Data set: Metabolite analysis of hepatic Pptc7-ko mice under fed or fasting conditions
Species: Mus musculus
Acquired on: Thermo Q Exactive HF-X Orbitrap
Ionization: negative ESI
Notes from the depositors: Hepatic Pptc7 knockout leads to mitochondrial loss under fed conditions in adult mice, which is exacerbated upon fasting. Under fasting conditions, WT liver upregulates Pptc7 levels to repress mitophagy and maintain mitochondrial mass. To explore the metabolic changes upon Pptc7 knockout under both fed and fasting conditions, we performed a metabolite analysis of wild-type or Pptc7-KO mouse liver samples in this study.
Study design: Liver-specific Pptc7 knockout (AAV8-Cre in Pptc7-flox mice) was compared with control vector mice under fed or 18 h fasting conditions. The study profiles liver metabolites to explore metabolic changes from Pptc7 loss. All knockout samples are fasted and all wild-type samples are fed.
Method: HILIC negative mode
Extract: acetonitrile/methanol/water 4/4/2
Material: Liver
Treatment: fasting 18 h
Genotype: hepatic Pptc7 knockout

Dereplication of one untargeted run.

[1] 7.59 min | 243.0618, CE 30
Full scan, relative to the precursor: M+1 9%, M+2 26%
LARGE at m/z 153.0297 [C6H5N2O3- (loss of C3H6O3)].
MEDIUM at m/z 183.0405 [C7H7N2O4- (loss of C2H4O2)], 243.0620 [C9H11N2O6- precursor].
SMALL at m/z 110.0237 [C5H4NO2-], 111.0190 [C4H3N2O2- (*c1c[nH]c(=O)[nH]c1=O)], 140.0345 [C6H6NO3-].
What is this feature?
Level 2: Pseudouridine | C9H12N2O6 | [M-H]- | O=c1[nH]cc(C2OC(CO)C(O)C2O)c(=O)[nH]1

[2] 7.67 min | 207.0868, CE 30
LARGE at m/z 103.0391 [C4H7O3-].
MEDIUM at m/z 59.0127 [C2H3O2-].
Identity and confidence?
Composition C8H15O6-; not identified further.

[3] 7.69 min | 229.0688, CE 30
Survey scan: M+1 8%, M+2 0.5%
LARGE at m/z 103.0391 [C4H7O3-].
SMALL at m/z 59.0128 [C2H3O2-], 167.0318 [C6H8NaO4- (loss of C2H6O2)], 229.0689 [C8H14NaO6- precursor].
Annotation?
Composition C8H14NaO6-; not identified further. This ion alone may not settle the call.

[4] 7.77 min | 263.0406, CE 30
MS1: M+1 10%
LARGE at m/z 89.0234 [C3H5O3-], 142.9977 [C5H3O5-].
MEDIUM at m/z 99.0077 [C4H3O3-], 112.9870 [C4HO4-].
SMALL at m/z 61.9873, 148.9903, 173.0081 [C6H5O6- (loss of C3H6O3)], 203.0220.
What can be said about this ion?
Composition C9H11O9-; not identified further.
Possible structures for C9H12O9 [M-H]- (probability): CC(O)C(=O)OC(O)(CO)C1OC(=O)C(O)=C1O, p=0.07 | CC(O)C(=O)OC1(CO)OC(=O)C(CO)OC1=O, p=0.07 | other, p=0.86

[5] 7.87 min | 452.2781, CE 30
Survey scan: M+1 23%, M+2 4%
LARGE at m/z 255.2328.
MEDIUM at m/z 196.0375 [C5H11NO5P-].
SMALL at m/z 214.0481, 452.2783 [C21H43NO7P- precursor].
Best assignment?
Level 3: LPE 16:0 | C21H44NO7P | [M-H]-. The spectrum gives chain length, not branching or attachment site.
